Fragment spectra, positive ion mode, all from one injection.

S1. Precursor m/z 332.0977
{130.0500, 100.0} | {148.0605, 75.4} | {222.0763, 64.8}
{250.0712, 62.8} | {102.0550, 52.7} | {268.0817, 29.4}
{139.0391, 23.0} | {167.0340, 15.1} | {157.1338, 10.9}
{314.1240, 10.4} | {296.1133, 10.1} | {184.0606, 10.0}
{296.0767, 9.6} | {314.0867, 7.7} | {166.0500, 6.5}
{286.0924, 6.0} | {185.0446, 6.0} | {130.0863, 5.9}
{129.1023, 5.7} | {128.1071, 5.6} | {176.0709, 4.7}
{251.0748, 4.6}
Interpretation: Ion formula C13H18NO9+; adduct and structure open. Class: Carboxylic acids and derivatives. Estimated probability 1.00. Eluted at 0.8 min.
Peak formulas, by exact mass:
  314.0867 C13H16NO8+ loss of H2O
  296.0767 C13H14NO7+ loss of 2 H2O
  286.0924 C12H16NO7+ loss of CH2O2
  268.0817 C12H14NO6+ loss of CH2O2 + H2O
  250.0712 C12H12NO5+ loss of CH6O4
  222.0763 C11H12NO4+
  185.0446 C8H9O5+
  184.0606 C8H10NO4+
  176.0709 C10H10NO2+
  167.0340 C8H7O4+
  166.0500 C8H8NO3+
  148.0605 C5H10NO4+
  139.0391 C7H7O3+
  130.0863 C6H12NO2+
  130.0500 C5H8NO3+
  128.1071 C7H14NO+
  102.0550 C4H8NO2+

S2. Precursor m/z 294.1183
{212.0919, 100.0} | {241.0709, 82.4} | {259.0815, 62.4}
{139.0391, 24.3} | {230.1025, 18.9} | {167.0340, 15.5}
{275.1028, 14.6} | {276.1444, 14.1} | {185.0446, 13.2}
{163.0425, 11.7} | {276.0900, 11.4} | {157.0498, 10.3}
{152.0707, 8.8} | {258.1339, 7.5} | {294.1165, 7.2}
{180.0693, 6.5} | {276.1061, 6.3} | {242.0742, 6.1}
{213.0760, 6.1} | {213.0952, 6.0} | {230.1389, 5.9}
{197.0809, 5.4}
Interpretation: Ion formula C11H20NO8+; adduct and structure open. Estimated probability 0.99. Eluted at 0.9 min.
Peak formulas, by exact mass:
  294.1165 precursor
  259.0815 C11H15O7+ loss of H2O + NH3
  241.0709 C11H13O6+ loss of 2 H2O + NH3
  230.1025 C10H16NO5+ loss of CH2O2 + H2O
  213.0760 C10H13O5+ loss of CH7NO3
  212.0919 C10H14NO4+ loss of CH6O4
  197.0809 C10H13O4+ loss of CH7NO4
  185.0446 C8H9O5+
  167.0340 C8H7O4+
  157.0498 C7H9O4+
  152.0707 C8H10NO2+
  139.0391 C7H7O3+

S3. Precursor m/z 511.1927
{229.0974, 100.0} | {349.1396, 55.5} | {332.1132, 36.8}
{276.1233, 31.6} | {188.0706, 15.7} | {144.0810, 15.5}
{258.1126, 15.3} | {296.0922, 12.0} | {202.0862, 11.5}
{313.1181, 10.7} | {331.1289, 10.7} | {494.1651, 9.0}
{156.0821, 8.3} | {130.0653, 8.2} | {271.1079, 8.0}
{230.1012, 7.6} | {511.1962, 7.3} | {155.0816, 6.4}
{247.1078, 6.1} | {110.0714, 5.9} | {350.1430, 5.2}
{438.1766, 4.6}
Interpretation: Likely formula C23H30N2O11 ([M+H]+, ion C23H31N2O11+). Estimated probability 0.92. Eluted at 0.9 min.
Peak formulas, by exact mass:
  511.1962 precursor
  494.1651 C23H28NO11+ loss of NH3
  438.1766 C21H28NO9+ loss of C2H3NO2
  349.1396 C17H21N2O6+
  332.1132 C17H18NO6+
  331.1289 C17H19N2O5+
  313.1181 C17H17N2O4+
  276.1233 C15H18NO4+
  271.1079 C15H15N2O3+
  258.1126 C15H16NO3+
  247.1078 C13H15N2O3+
  229.0974 C13H13N2O2+
  202.0862 C12H12NO2+
  188.0706 C11H10NO2+
  155.0816 C7H11N2O2+
  144.0810 C10H10N+
  130.0653 C9H8N+

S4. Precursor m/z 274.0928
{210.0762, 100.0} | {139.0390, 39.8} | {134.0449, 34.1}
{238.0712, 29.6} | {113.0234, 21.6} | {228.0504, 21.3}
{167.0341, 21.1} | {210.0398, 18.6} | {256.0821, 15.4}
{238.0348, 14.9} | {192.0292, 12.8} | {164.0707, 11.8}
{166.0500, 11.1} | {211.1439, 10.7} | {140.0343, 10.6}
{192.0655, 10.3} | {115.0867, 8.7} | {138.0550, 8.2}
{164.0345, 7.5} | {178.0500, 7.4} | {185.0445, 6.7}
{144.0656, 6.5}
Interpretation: Likely formula C11H15NO7 ([M+H]+, ion C11H16NO7+). Class: Carboxylic acids and derivatives. Estimated probability 0.96. Eluted at 1.0 min.
Peak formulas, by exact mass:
  256.0821 C11H14NO6+ loss of H2O
  238.0712 C11H12NO5+ loss of 2 H2O
  228.0504 C9H10NO6+ loss of C2H6O
  210.0762 C10H12NO4+ loss of CH2O2 + H2O
  210.0398 C9H8NO5+ loss of C2H8O2
  192.0655 C10H10NO3+ loss of CH6O4
  192.0292 C9H6NO4+ loss of C2H10O3
  185.0445 C8H9O5+ loss of C3H7NO2
  178.0500 C9H8NO3+ loss of C2H8O4
  167.0341 C8H7O4+
  166.0500 C8H8NO3+
  164.0707 C9H10NO2+
  164.0345 C8H6NO3+
  144.0656 C6H10NO3+
  140.0343 C6H6NO3+
  139.0390 C7H7O3+
  138.0550 C7H8NO2+
  134.0449 C4H8NO4+
  113.0234 C5H5O3+

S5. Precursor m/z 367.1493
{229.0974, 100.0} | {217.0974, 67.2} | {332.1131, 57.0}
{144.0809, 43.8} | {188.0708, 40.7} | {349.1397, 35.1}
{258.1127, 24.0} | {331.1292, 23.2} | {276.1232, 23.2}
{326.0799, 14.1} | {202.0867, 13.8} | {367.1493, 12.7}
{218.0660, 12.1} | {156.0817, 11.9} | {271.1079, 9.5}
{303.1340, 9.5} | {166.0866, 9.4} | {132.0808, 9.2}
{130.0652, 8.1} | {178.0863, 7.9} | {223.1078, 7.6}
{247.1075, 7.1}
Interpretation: Likely formula C17H22N2O7 ([M+H]+, ion C17H23N2O7+). Estimated probability 0.99. Eluted at 1.2 min.
Peak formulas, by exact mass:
  367.1493 precursor
  349.1397 C17H21N2O6+ loss of H2O
  332.1131 C17H18NO6+ loss of H2O + NH3
  331.1292 C17H19N2O5+ loss of 2 H2O
  303.1340 C16H19N2O4+ loss of CH2O2 + H2O
  276.1232 C15H18NO4+ loss of C2H5NO3
  271.1079 C15H15N2O3+ loss of C2H8O4
  258.1127 C15H16NO3+
  247.1075 C13H15N2O3+
  229.0974 C13H13N2O2+
  223.1078 C11H15N2O3+
  218.0660 C8H12NO6+
  217.0974 C12H13N2O2+
  202.0867 C12H12NO2+
  188.0708 C11H10NO2+
  178.0863 C10H12NO2+
  166.0866 C9H12NO2+
  156.0817 C11H10N+
  144.0809 C10H10N+
  132.0808 C9H10N+
  130.0652 C9H8N+

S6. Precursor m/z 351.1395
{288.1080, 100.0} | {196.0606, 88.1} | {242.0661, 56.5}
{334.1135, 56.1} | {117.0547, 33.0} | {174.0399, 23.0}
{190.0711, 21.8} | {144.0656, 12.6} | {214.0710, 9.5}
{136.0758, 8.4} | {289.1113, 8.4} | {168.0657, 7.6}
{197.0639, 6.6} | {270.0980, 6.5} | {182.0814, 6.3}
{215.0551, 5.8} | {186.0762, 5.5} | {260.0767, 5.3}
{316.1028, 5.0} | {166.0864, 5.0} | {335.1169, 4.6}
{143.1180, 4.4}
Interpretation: Likely formula C13H19NO9 ([M+NH4]+, ion C13H23N2O9+). Estimated probability 0.91. Eluted at 1.3 min.
Peak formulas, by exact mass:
  334.1135 C13H20NO9+ loss of NH3
  316.1028 C13H18NO8+ loss of H2O + NH3
  288.1080 C12H18NO7+ loss of CH5NO2
  270.0980 C12H16NO6+ loss of CH7NO3
  260.0767 C10H14NO7+ loss of C3H9NO2
  242.0661 C10H12NO6+
  215.0551 C9H11O6+
  214.0710 C9H12NO5+
  190.0711 C7H12NO5+
  186.0762 C8H12NO4+
  182.0814 C9H12NO3+
  174.0399 C6H8NO5+
  168.0657 C8H10NO3+
  166.0864 C9H12NO2+
  144.0656 C6H10NO3+
  143.1180 C7H15N2O+
  136.0758 C8H10NO+
  117.0547 C5H9O3+

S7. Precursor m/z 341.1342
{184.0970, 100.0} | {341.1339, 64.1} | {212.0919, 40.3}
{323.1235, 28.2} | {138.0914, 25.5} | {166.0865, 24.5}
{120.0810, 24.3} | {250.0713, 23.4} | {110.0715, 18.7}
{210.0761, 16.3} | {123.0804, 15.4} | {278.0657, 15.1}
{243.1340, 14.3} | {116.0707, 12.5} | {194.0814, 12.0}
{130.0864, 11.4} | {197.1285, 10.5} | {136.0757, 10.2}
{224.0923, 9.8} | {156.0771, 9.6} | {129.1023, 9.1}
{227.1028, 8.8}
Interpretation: Ion formula C15H21N2O7+; adduct and structure open. Estimated probability 0.99. Eluted at 1.4 min.
Peak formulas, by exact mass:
  341.1339 precursor
  323.1235 C15H19N2O6+ loss of H2O
  278.0657 C13H12NO6+ loss of C2H9NO
  250.0713 C12H12NO5+ loss of C3H9NO2
  243.1340 C11H19N2O4+ loss of C4H2O3
  227.1028 C10H15N2O4+
  224.0923 C11H14NO4+
  212.0919 C10H14NO4+
  210.0761 C10H12NO4+
  197.1285 C10H17N2O2+
  194.0814 C10H12NO3+
  184.0970 C9H14NO3+
  166.0865 C9H12NO2+
  138.0914 C8H12NO+
  136.0757 C8H10NO+
  130.0864 C6H12NO2+
  129.1023 C6H13N2O+
  123.0804 C8H11O+
  120.0810 C8H10N+
  116.0707 C5H10NO2+

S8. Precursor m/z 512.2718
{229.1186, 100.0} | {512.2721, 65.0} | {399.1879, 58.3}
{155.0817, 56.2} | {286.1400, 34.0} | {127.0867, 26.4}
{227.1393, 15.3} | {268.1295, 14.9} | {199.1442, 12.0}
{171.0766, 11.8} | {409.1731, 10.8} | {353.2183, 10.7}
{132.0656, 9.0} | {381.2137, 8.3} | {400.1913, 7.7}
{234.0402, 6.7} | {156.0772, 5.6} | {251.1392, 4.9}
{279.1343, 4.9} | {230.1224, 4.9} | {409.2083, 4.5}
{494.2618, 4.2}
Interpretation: Likely formula C23H37N5O8 ([M+H]+, ion C23H38N5O8+). Estimated probability 0.96. Eluted at 1.6 min.
Peak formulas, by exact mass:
  512.2721 precursor
  494.2618 C23H36N5O7+ loss of H2O
  409.2083 C19H29N4O6+
  409.1731 C18H25N4O7+
  399.1879 C17H27N4O7+
  381.2137 C18H29N4O5+
  286.1400 C12H20N3O5+
  279.1343 C14H19N2O4+
  268.1295 C12H18N3O4+
  251.1392 C13H19N2O3+
  234.0402 C11H8NO5+
  229.1186 C10H17N2O4+
  227.1393 C11H19N2O3+
  199.1442 C10H19N2O2+
  171.0766 C7H11N2O3+
  156.0772 C6H10N3O2+
  155.0817 C7H11N2O2+
  132.0656 C5H10NO3+
  127.0867 C6H11N2O+

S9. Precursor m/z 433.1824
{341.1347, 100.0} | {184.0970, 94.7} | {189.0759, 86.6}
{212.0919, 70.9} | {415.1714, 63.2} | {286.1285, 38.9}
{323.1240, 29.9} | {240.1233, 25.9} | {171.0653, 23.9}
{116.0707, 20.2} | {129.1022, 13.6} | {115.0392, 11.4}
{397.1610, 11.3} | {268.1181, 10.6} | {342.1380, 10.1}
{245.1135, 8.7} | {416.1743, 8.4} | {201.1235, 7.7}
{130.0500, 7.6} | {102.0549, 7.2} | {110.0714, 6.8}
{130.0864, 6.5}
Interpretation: Likely formula C18H28N2O10 ([M+H]+, ion C18H29N2O10+). Class: Carboxylic acids and derivatives. Estimated probability 1.00. Eluted at 1.6 min.
Peak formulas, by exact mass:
  415.1714 C18H27N2O9+ loss of H2O
  397.1610 C18H25N2O8+ loss of 2 H2O
  341.1347 C15H21N2O7+ loss of C3H8O3
  323.1240 C15H19N2O6+
  286.1285 C13H20NO6+
  268.1181 C13H18NO5+
  245.1135 C10H17N2O5+
  240.1233 C12H18NO4+
  212.0919 C10H14NO4+
  201.1235 C9H17N2O3+
  189.0759 C8H13O5+
  184.0970 C9H14NO3+
  171.0653 C8H11O4+
  130.0864 C6H12NO2+
  130.0500 C5H8NO3+
  129.1022 C6H13N2O+
  116.0707 C5H10NO2+
  115.0392 C5H7O3+
  102.0549 C4H8NO2+

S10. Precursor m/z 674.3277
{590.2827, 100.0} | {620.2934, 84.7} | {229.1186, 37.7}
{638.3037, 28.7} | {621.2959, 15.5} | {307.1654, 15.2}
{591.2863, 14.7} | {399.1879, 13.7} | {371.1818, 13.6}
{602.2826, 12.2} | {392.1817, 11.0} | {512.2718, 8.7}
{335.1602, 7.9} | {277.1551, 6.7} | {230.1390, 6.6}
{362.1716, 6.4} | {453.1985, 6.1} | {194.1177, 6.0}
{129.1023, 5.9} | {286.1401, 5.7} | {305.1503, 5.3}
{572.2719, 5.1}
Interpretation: Not annotated. Eluted at 1.7 min.

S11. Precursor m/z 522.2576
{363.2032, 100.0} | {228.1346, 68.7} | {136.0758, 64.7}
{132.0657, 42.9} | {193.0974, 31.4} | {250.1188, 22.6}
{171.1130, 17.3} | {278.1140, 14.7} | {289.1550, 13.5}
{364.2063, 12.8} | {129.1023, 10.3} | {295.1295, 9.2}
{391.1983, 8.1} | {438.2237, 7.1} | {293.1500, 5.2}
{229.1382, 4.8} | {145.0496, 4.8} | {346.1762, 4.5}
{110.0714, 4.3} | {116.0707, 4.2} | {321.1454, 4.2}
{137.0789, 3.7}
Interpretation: Likely formula C24H35N5O8 ([M+H]+, ion C24H36N5O8+). Estimated probability 0.96. Eluted at 1.7 min.
Peak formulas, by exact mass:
  438.2237 C21H32N3O7+ loss of C3H4N2O
  391.1983 C19H27N4O5+
  363.2032 C18H27N4O4+
  346.1762 C18H24N3O4+
  321.1454 C16H21N2O5+
  295.1295 C14H19N2O5+
  293.1500 C15H21N2O4+
  289.1550 C16H21N2O3+
  278.1140 C13H16N3O4+
  250.1188 C12H16N3O3+
  228.1346 C10H18N3O3+
  193.0974 C10H13N2O2+
  171.1130 C8H15N2O2+
  145.0496 C6H9O4+
  136.0758 C8H10NO+
  132.0657 C5H10NO3+
  129.1023 C6H13N2O+
  116.0707 C5H10NO2+
  110.0714 C5H8N3+

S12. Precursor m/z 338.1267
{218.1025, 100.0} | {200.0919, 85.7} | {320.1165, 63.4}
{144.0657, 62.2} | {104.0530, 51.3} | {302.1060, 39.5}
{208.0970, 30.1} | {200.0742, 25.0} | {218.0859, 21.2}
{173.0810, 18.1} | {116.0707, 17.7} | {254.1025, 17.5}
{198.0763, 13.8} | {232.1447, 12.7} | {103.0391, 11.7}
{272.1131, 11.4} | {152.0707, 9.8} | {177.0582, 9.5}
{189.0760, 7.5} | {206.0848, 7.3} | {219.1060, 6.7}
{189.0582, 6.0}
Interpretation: Likely formula C13H23NO7S ([M+H]+, ion C13H24NO7S+). Estimated probability 0.90. Eluted at 1.9 min.
Peak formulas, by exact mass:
  320.1165 C13H22NO6S+ loss of H2O
  302.1060 C13H20NO5S+ loss of 2 H2O
  272.1131 C12H18NO6+ loss of CH6OS
  254.1025 C12H16NO5+ loss of CH8O2S
  218.1025 C9H16NO5+
  208.0970 C11H14NO3+
  206.0848 C8H16NO3S+
  200.0919 C9H14NO4+
  200.0742 C9H14NO2S+
  198.0763 C9H12NO4+
  189.0760 C8H13O5+
  189.0582 C8H13O3S+
  177.0582 C7H13O3S+
  173.0810 C8H13O4+
  152.0707 C8H10NO2+
  144.0657 C6H10NO3+
  116.0707 C5H10NO2+
  104.0530 C4H10NS+
  103.0391 C4H7O3+

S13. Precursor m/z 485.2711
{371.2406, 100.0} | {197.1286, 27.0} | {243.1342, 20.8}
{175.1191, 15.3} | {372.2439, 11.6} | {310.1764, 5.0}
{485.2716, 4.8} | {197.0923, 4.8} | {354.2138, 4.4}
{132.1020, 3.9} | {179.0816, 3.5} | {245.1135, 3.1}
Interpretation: Unknown. Eluted at 2.0 min.

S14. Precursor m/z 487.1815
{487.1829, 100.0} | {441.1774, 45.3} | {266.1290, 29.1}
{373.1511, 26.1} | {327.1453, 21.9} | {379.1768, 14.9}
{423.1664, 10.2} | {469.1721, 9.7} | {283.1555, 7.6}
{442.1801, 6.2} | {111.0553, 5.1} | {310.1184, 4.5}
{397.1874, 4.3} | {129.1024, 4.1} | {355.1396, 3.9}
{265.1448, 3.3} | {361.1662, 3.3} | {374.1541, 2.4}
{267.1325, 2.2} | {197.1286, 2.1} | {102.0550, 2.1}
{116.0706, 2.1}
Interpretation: Likely formula C23H26N4O8 ([M+H]+, ion C23H27N4O8+). Class: Carboxylic acids and derivatives. Estimated probability 0.92. Eluted at 2.2 min.
Peak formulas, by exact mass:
  487.1829 precursor
  469.1721 C23H25N4O7+ loss of H2O
  441.1774 C22H25N4O6+ loss of CH2O2
  423.1664 C22H23N4O5+ loss of CH2O2 + H2O
  397.1874 C21H25N4O4+ loss of C2H2O4
  373.1511 C18H21N4O5+
  310.1184 C17H16N3O3+
  283.1555 C16H19N4O+
  266.1290 C16H16N3O+
  265.1448 C16H17N4+
  197.1286 C10H17N2O2+
  129.1024 C6H13N2O+
  116.0706 C5H10NO2+
  111.0553 C5H7N2O+
  102.0550 C4H8NO2+

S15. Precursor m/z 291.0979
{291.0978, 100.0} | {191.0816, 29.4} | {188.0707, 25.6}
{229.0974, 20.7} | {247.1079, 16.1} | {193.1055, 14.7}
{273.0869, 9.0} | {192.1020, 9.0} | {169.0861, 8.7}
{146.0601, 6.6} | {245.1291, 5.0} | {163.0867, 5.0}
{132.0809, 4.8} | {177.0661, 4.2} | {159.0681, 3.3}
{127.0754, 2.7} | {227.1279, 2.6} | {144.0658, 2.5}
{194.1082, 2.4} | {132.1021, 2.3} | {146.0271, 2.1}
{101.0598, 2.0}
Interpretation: Likely formula C14H14N2O5 ([M+H]+, ion C14H15N2O5+). Estimated probability 0.80. Eluted at 2.2 min.
Peak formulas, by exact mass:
  291.0978 precursor
  273.0869 C14H13N2O4+ loss of H2O
  247.1079 C13H15N2O3+ loss of CO2
  229.0974 C13H13N2O2+ loss of CH2O3
  192.1020 C11H14NO2+ loss of C3HNO3
  191.0816 C10H11N2O2+
  188.0707 C11H10NO2+
  177.0661 C9H9N2O2+
  163.0867 C9H11N2O+
  159.0681 C10H9NO+•
  146.0601 C9H8NO+
  144.0658 C6H10NO3+
  132.0809 C9H10N+
  127.0754 C7H11O2+
  101.0598 C5H9O2+

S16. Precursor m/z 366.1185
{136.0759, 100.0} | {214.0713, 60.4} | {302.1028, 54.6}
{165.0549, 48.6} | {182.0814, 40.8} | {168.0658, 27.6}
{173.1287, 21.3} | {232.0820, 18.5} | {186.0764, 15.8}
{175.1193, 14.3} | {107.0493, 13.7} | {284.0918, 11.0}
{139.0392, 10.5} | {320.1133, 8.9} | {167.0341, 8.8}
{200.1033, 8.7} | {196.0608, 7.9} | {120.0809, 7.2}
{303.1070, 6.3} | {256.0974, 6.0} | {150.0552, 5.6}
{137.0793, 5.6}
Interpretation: Ion formula C17H20NO8+; adduct and structure open. Class: Carboxylic acids and derivatives. Estimated probability 0.99. Eluted at 2.3 min.
Peak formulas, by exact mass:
  320.1133 C16H18NO6+ loss of CH2O2
  302.1028 C16H16NO5+ loss of CH2O2 + H2O
  284.0918 C16H14NO4+ loss of CH6O4
  256.0974 C15H14NO3+
  232.0820 C9H14NO6+
  214.0713 C9H12NO5+
  196.0608 C9H10NO4+
  186.0764 C8H12NO4+
  182.0814 C9H12NO3+
  168.0658 C8H10NO3+
  167.0341 C8H7O4+
  165.0549 C9H9O3+
  150.0552 C8H8NO2+
  139.0392 C7H7O3+
  136.0759 C8H10NO+
  120.0809 C8H10N+
  107.0493 C7H7O+

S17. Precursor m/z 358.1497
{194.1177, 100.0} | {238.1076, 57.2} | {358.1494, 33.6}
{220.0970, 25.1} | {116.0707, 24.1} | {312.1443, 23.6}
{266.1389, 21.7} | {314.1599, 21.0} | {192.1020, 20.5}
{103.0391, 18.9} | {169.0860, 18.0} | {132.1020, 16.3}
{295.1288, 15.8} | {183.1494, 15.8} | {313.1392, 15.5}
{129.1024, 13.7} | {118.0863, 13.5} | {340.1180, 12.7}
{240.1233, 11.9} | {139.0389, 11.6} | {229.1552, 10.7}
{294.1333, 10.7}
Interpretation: Ion formula C16H24NO8+; adduct and structure open. Estimated probability 1.00. Eluted at 2.3 min.
Peak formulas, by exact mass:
  358.1494 precursor
  314.1599 C15H24NO6+ loss of CO2
  312.1443 C15H22NO6+ loss of CH2O2
  294.1333 C15H20NO5+ loss of CH2O2 + H2O
  266.1389 C14H20NO4+ loss of C2H4O4
  240.1233 C12H18NO4+
  238.1076 C12H16NO4+
  220.0970 C12H14NO3+
  194.1177 C11H16NO2+
  192.1020 C11H14NO2+
  169.0860 C9H13O3+
  139.0389 C7H7O3+
  132.1020 C6H14NO2+
  118.0863 C5H12NO2+
  116.0707 C5H10NO2+
  103.0391 C4H7O3+

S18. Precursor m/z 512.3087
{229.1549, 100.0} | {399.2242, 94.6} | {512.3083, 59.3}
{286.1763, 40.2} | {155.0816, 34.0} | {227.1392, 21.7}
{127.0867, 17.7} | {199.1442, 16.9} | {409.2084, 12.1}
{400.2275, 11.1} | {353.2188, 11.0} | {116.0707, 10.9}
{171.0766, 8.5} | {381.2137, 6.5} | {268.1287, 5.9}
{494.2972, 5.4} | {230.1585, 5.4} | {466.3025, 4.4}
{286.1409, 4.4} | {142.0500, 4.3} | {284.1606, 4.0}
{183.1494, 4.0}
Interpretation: Likely formula C24H41N5O7 ([M+H]+, ion C24H42N5O7+). Estimated probability 0.98. Eluted at 2.5 min.
Peak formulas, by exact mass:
  512.3083 precursor
  494.2972 C24H40N5O6+ loss of H2O
  466.3025 C23H40N5O5+ loss of CH2O2
  409.2084 C19H29N4O6+
  399.2242 C18H31N4O6+
  381.2137 C18H29N4O5+
  353.2188 C17H29N4O4+
  286.1763 C13H24N3O4+
  286.1409 C12H20N3O5+
  284.1606 C13H22N3O4+
  268.1287 C12H18N3O4+
  229.1549 C11H21N2O3+
  227.1392 C11H19N2O3+
  199.1442 C10H19N2O2+
  171.0766 C7H11N2O3+
  155.0816 C7H11N2O2+
  142.0500 C6H8NO3+
  127.0867 C6H11N2O+
  116.0707 C5H10NO2+

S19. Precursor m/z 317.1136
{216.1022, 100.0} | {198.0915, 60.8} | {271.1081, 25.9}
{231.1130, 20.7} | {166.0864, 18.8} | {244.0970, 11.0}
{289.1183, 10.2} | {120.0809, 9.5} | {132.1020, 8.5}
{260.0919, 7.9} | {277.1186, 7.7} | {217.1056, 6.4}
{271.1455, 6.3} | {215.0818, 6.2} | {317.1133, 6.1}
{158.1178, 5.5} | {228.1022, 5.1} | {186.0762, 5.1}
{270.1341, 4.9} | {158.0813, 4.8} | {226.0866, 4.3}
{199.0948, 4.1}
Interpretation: Level 4: C16H16N2O5 | [M+H]+. Eluted at 2.6 min.
Peak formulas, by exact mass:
  317.1133 precursor
  289.1183 C15H17N2O4+ loss of CO
  271.1081 C15H15N2O3+ loss of CH2O2
  260.0919 C14H14NO4+ loss of C2H3NO
  244.0970 C14H14NO3+ loss of C2H3NO2
  231.1130 C13H15N2O2+ loss of C3H2O3
  228.1022 C14H14NO2+ loss of C2H3NO3
  226.0866 C14H12NO2+ loss of C2H5NO3
  216.1022 C13H14NO2+
  215.0818 C12H11N2O2+
  198.0915 C13H12NO+
  186.0762 C8H12NO4+
  166.0864 C9H12NO2+
  158.0813 C7H12NO3+
  120.0809 C8H10N+

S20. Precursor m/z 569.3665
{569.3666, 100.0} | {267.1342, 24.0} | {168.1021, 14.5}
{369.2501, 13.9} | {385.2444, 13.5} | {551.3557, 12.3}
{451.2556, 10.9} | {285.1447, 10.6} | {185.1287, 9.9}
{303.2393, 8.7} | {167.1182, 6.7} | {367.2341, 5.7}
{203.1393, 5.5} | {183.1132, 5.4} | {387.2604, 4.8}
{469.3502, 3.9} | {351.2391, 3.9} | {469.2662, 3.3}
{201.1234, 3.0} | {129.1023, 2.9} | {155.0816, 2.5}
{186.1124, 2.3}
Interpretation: Likely formula C27H48N6O7 ([M+H]+, ion C27H49N6O7+). Estimated probability 0.93. Eluted at 2.6 min.
Peak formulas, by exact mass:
  569.3666 precursor
  551.3557 C27H47N6O6+ loss of H2O
  469.3502 C23H45N6O4+
  469.2662 C22H37N4O7+
  451.2556 C22H35N4O6+
  387.2604 C18H35N4O5+
  385.2444 C18H33N4O5+
  369.2501 C18H33N4O4+
  367.2341 C18H31N4O4+
  303.2393 C14H31N4O3+
  285.1447 C13H21N2O5+
  267.1342 C13H19N2O4+
  203.1393 C9H19N2O3+
  201.1234 C9H17N2O3+
  186.1124 C9H16NO3+
  185.1287 C9H17N2O2+
  183.1132 C9H15N2O2+
  168.1021 C9H14NO2+
  167.1182 C9H15N2O+
  155.0816 C7H11N2O2+
  129.1023 C6H13N2O+

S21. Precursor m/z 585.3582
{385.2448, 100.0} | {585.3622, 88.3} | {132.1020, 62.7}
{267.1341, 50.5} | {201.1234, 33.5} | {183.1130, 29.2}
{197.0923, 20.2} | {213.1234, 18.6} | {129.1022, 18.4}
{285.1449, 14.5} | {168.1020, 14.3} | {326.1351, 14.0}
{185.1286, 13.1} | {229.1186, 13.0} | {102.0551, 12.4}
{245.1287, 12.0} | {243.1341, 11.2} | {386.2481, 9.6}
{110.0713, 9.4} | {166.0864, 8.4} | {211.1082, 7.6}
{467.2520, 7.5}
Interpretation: Likely formula C27H48N6O8 ([M+H]+, ion C27H49N6O8+). Class: Macrolactams. Estimated probability 0.96. Eluted at 2.8 min.
Peak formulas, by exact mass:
  585.3622 precursor
  385.2448 C18H33N4O5+
  326.1351 C14H20N3O6+
  285.1449 C13H21N2O5+
  267.1341 C13H19N2O4+
  245.1287 C14H17N2O2+
  243.1341 C11H19N2O4+
  229.1186 C10H17N2O4+
  213.1234 C10H17N2O3+
  211.1082 C10H15N2O3+
  201.1234 C9H17N2O3+
  197.0923 C9H13N2O3+
  185.1286 C9H17N2O2+
  183.1130 C9H15N2O2+
  168.1020 C9H14NO2+
  166.0864 C9H12NO2+
  132.1020 C6H14NO2+
  129.1022 C6H13N2O+
  110.0713 C5H8N3+
  102.0551 C4H8NO2+

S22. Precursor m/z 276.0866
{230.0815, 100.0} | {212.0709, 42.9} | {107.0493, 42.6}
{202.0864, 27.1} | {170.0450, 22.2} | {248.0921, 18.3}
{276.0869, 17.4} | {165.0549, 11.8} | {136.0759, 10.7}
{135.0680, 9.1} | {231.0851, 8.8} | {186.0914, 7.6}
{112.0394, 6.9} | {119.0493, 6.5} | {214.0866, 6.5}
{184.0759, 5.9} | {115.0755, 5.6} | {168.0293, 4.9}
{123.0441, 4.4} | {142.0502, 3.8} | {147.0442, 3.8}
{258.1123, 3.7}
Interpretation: Ion formula C14H14NO5+; adduct and structure open. Class: Carboxylic acids and derivatives. Estimated probability 1.00. Eluted at 3.0 min.
Peak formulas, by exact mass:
  276.0869 precursor
  248.0921 C13H14NO4+ loss of CO
  230.0815 C13H12NO3+ loss of CH2O2
  214.0866 C13H12NO2+ loss of CH2O3
  212.0709 C13H10NO2+ loss of CH2O2 + H2O
  202.0864 C12H12NO2+ loss of C2H2O3
  186.0914 C12H12NO+ loss of C2H2O4
  184.0759 C12H10NO+ loss of C2H4O4
  170.0450 C7H8NO4+
  168.0293 C7H6NO4+
  165.0549 C9H9O3+
  136.0759 C8H10NO+
  123.0441 C7H7O2+
  119.0493 C8H7O+
  112.0394 C5H6NO2+
  107.0493 C7H7O+

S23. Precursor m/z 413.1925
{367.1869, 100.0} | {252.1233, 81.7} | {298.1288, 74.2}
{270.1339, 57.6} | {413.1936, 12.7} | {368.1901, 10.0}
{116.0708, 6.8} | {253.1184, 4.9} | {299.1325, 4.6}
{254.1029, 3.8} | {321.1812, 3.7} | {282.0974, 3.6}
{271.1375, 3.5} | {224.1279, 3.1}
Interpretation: Likely formula C19H28N2O8 ([M+H]+, ion C19H29N2O8+). Class: Carboxylic acids and derivatives. Estimated probability 0.90. Eluted at 3.4 min.
Peak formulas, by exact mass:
  413.1936 precursor
  367.1869 C18H27N2O6+ loss of CH2O2
  298.1288 C14H20NO6+
  270.1339 C13H20NO5+
  253.1184 C12H17N2O4+
  252.1233 C13H18NO4+
  116.0708 C5H10NO2+

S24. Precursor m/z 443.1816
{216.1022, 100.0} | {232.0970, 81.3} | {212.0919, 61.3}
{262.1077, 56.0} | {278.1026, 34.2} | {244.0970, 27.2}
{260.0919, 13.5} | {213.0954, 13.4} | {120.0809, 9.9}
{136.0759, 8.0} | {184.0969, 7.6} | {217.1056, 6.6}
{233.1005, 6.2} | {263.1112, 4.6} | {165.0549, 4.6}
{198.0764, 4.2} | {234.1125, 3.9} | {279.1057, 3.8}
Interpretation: Likely formula C23H26N2O7 ([M+H]+, ion C23H27N2O7+). Class: Carboxylic acids and derivatives. Estimated probability 0.95. Eluted at 3.6 min.
Peak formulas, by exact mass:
  278.1026 C14H16NO5+
  262.1077 C14H16NO4+
  260.0919 C14H14NO4+
  244.0970 C14H14NO3+
  232.0970 C13H14NO3+
  216.1022 C13H14NO2+
  212.0919 C10H14NO4+
  198.0764 C9H12NO4+
  184.0969 C9H14NO3+
  165.0549 C9H9O3+
  136.0759 C8H10NO+
  120.0809 C8H10N+

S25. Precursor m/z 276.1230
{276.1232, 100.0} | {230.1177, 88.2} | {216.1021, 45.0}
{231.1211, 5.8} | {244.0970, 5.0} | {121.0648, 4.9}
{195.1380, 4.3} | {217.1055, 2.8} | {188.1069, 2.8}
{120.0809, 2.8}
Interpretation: Likely formula C15H17NO4 ([M+H]+, ion C15H18NO4+). Estimated probability 0.91. Eluted at 3.8 min.
Peak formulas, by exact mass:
  276.1232 precursor
  244.0970 C14H14NO3+ loss of CH4O
  230.1177 C14H16NO2+ loss of CH2O2
  216.1021 C13H14NO2+ loss of C2H4O2
  121.0648 C8H9O+

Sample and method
Source: Streptomyces sp. BK208
Acquired on: Q Exactive
Material: culture supernatant
Extract: methanol-water (1:1)
Strain: Streptomyces sp. BK208
Method: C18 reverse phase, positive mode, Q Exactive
Medium: R2A
Title: Populus trees 153 microbial isolates
Tags: Populus tree, Plant-microbiome
